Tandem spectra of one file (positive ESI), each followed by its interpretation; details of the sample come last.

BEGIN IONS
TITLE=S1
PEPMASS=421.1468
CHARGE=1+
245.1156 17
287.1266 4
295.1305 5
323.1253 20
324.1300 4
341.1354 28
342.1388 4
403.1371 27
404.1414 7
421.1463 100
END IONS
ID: Ion C19H26NaO9+, likely [M+Na]+ of C19H26O9; structure open. Observed at 231 s. CE 15.
Annotated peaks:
- 245.1156 C13H18NaO3+
- 295.1305 C17H20NaO3+
- 341.1354 C18H22NaO5+
- 403.1371 C19H24NaO8+
- 421.1463 C19H26NaO9+ (precursor)

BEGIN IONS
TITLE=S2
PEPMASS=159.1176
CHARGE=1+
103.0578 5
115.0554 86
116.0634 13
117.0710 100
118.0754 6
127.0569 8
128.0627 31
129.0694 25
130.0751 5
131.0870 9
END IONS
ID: Composition C12H15+; not identified further. Observed at 231 s. CE 15.
Annotated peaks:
- 115.0554 C9H7+
- 117.0710 C9H9+
- 129.0694 C10H9+
- 131.0870 C10H11+

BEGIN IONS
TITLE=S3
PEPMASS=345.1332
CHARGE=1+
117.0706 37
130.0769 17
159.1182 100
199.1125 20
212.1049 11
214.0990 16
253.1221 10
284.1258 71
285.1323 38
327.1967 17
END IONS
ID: Composition C19H21O6+; not identified further. This ion alone may not settle the call. Observed at 237 s. CE 15.
Annotated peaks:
- 117.0706 C9H9+
- 159.1182 C12H15+
- 199.1125 C14H15O+
- 253.1221 C17H17O2+

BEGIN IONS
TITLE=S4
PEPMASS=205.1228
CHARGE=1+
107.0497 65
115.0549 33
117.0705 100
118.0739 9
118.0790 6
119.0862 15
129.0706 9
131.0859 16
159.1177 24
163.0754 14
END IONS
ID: Composition C13H17O2+; not identified further. Class: Phenylpropanoic acids. Observed at 251 s. CE 15.
Annotated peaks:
- 107.0497 C7H7O+
- 115.0549 C9H7+
- 117.0705 C9H9+
- 119.0862 C9H11+
- 129.0706 C10H9+
- 131.0859 C10H11+
- 159.1177 C12H15+
- 163.0754 C10H11O2+

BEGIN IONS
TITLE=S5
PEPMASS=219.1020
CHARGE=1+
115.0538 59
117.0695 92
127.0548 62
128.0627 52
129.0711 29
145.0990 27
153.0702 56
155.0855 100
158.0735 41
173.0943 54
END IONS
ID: Ion C13H15O3+, likely [M+H]+ of C13H14O3; structure open. Observed at 258 s. CE 15.
Annotated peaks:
- 115.0538 C9H7+
- 117.0695 C9H9+
- 127.0548 C10H7+
- 129.0711 C10H9+
- 153.0702 C12H9+
- 155.0855 C12H11+

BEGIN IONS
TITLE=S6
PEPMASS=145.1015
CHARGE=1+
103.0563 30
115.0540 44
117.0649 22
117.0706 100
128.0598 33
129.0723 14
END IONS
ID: Composition C11H13+; not identified further. May be an in-source fragment. Observed at 265 s. CE 15.
Annotated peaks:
- 115.0540 C9H7+
- 117.0706 C9H9+

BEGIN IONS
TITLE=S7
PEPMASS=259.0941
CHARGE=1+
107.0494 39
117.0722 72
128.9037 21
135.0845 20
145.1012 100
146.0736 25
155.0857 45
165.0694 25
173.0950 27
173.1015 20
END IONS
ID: Composition C13H16NaO4+; not identified further. This ion alone may not settle the call. Observed at 280 s. CE 15.
Annotated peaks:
- 107.0494 C7H7O+
- 145.1012 C11H13+
- 155.0857 C12H11+
- 165.0694 C13H9+
- 173.0950 C10H14NaO+

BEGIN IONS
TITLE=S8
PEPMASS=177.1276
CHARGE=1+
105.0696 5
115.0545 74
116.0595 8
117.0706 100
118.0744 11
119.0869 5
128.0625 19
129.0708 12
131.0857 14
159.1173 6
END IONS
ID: Composition C12H17O+; not identified further. Observed at 281 s. CE 15.
Annotated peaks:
- 105.0696 C8H9+
- 115.0545 C9H7+
- 117.0706 C9H9+
- 119.0869 C9H11+
- 129.0708 C10H9+
- 131.0857 C10H11+
- 159.1173 C12H15+

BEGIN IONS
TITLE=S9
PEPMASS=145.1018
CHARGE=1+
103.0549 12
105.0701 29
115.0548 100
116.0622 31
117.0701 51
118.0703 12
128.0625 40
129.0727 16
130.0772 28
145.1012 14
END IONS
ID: Composition C11H13+; not identified further. Observed at 287 s. CE 15.
Annotated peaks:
- 103.0549 C8H7+
- 105.0701 C8H9+
- 115.0548 C9H7+
- 117.0701 C9H9+
- 145.1012 C11H13+ (precursor)

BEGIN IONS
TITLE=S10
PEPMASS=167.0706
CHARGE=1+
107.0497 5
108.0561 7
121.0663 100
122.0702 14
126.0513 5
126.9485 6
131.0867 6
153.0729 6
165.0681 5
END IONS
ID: Ion C9H11O3+, likely [M+H]+ of C9H10O3; structure open. Observed at 301 s. CE 15.
Annotated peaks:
- 107.0497 C7H7O+
- 121.0663 C8H9O+
Possible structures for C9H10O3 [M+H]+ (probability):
- 3-Methoxyphenylacetic acid, COc1cccc(CC(=O)O)c1 (21%)
- not listed (79%)

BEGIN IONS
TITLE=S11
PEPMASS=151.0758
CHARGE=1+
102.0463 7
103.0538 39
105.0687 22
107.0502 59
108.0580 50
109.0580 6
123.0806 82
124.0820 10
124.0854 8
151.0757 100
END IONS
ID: Composition C9H11O2+; not identified further. Observed at 338 s. CE 15.
Annotated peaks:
- 103.0538 C8H7+
- 105.0687 C8H9+
- 107.0502 C7H7O+
- 123.0806 C8H11O+
- 151.0757 C9H11O2+ (precursor)

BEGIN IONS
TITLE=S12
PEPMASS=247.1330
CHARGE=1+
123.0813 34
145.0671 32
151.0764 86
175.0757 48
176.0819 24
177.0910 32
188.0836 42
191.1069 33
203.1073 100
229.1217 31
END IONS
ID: Composition C15H19O3+; not identified further. Observed at 339 s. CE 15.
Annotated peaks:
- 123.0813 C8H11O+
- 151.0764 C9H11O2+
- 175.0757 C11H11O2+
- 177.0910 C11H13O2+
- 191.1069 C12H15O2+
- 203.1073 C13H15O2+
- 229.1217 C15H17O2+

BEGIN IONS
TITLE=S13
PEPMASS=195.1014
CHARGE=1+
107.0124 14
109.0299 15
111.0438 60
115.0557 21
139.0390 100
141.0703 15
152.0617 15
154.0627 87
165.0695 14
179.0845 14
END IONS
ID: Composition C11H15O3+; not identified further. Observed at 345 s. CE 15.
Annotated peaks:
- 109.0299 C6H5O2+
- 111.0438 C6H7O2+
- 115.0557 C9H7+
- 139.0390 C7H7O3+
- 141.0703 C11H9+
Possible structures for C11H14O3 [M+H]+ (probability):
- Methoxyeugenol, C=CCc1cc(OC)c(O)c(OC)c1 (24%)
- 2,5-Dimethoxy-4-(2-propenyl)phenol, C=CCc1cc(OC)c(O)cc1OC (10%)
- C=CCc1cc(O)c(OC)c(OC)c1 (6%)
- not listed (60%)

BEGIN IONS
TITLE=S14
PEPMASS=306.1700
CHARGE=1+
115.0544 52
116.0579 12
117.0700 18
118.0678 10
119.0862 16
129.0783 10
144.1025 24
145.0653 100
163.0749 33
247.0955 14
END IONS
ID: Composition C17H24NO4+; not identified further. Observed at 356 s. CE 15.
Annotated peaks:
- 115.0544 C9H7+
- 117.0700 C9H9+
- 119.0862 C9H11+
- 144.1025 C7H14NO2+
- 145.0653 C10H9O+
- 163.0749 C10H11O2+
- 247.0955 C14H15O4+

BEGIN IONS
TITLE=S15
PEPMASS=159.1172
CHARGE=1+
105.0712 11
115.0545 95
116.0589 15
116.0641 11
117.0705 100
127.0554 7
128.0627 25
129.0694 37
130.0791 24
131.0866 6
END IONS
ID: Composition C12H15+; not identified further. Observed at 360 s. CE 15.
Annotated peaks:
- 105.0712 C8H9+
- 115.0545 C9H7+
- 117.0705 C9H9+
- 129.0694 C10H9+
- 131.0866 C10H11+

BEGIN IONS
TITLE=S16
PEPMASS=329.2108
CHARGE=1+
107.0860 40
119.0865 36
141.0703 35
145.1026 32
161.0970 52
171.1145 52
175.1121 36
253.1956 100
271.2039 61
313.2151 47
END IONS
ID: Composition C21H29O3+; not identified further. This ion alone may not settle the call. Observed at 375 s. CE 15.
Annotated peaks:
- 107.0860 C8H11+
- 119.0865 C9H11+
- 141.0703 C11H9+
- 145.1026 C11H13+
- 161.0970 C11H13O+
- 175.1121 C12H15O+
- 253.1956 C19H25+
- 271.2039 C19H27O+

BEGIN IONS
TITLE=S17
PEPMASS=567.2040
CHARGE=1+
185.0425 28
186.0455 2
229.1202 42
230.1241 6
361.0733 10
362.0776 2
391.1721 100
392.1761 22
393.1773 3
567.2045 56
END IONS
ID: Ion C25H36NaO13+, likely [M+Na]+ of C25H36O13; structure open. Observed at 402 s. CE 15.
Annotated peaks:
- 185.0425 C6H10NaO5+
- 229.1202 C13H18NaO2+
- 361.0733 C12H18NaO11+
- 391.1721 C19H28NaO7+
- 567.2045 C25H36NaO13+ (precursor)

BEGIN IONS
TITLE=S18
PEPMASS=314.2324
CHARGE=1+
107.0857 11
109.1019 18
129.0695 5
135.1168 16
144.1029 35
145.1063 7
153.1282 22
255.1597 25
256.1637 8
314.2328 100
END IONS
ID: Composition C17H32NO4+; not identified further. Class: Fatty Acyls. Observed at 403 s. CE 15.
Annotated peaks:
- 107.0857 C8H11+
- 109.1019 C8H13+
- 129.0695 C10H9+
- 135.1168 C10H15+
- 144.1029 C7H14NO2+
- 153.1282 C10H17O+
- 255.1597 C14H23O4+
- 314.2328 C17H32NO4+ (precursor)

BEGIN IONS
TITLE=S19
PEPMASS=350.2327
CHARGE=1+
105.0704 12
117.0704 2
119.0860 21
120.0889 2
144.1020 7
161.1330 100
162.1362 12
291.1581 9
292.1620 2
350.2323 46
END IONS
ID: Composition C20H32NO4+; not identified further. Observed at 418 s. CE 15.
Annotated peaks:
- 105.0704 C8H9+
- 119.0860 C9H11+
- 144.1020 C7H14NO2+
- 161.1330 C12H17+
- 291.1581 C17H23O4+
- 350.2323 C20H32NO4+ (precursor)

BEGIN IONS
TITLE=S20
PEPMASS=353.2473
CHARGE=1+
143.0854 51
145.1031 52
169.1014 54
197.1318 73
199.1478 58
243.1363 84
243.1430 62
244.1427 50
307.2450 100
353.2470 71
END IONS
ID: Ion formula probably C24H33O2+. Observed at 432 s. CE 15.
Annotated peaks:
- 143.0854 C11H11+
- 169.1014 C13H13+
- 197.1318 C15H17+
- 199.1478 C15H19+
- 243.1363 C16H19O2+
- 307.2450 C23H31+
- 353.2470 C24H33O2+ (precursor)

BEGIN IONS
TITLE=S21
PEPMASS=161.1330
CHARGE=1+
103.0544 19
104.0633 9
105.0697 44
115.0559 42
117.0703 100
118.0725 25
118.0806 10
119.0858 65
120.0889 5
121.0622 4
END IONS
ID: Composition C12H17+; not identified further. Observed at 435 s. CE 15.
Annotated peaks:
- 103.0544 C8H7+
- 105.0697 C8H9+
- 117.0703 C9H9+
- 119.0858 C9H11+

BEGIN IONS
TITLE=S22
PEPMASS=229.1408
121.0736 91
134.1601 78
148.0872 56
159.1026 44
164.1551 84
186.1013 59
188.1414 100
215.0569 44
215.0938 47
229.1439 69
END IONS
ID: Unassigned. Observed at 688 s. CE 15.

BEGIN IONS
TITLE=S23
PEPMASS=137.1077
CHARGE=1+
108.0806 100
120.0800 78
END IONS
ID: Composition C8H13N2+; not identified further. Observed at 702 s. CE 15.
Annotated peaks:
- 108.0806 C7H10N+
- 120.0800 C8H10N+
Possible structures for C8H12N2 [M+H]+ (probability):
- NCc1cccc(CN)c1 (13%)
- octa-3,5-diene-1,8-diimine, N=CCC=CC=CCC=N (6%)
- 4-(2-aminoethyl)aniline, NCCc1ccc(N)cc1 (6%)
- N'-(4-methylphenyl)methanediamine, Cc1ccc(NCN)cc1 (3%)
- 3-buta-1,2,3-trienylpyrrolidin-3-amine, C=C=C=CC1(N)CCNC1 (3%)
- not listed (69%)

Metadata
Acquired on: Waters SYNAPT G2-S
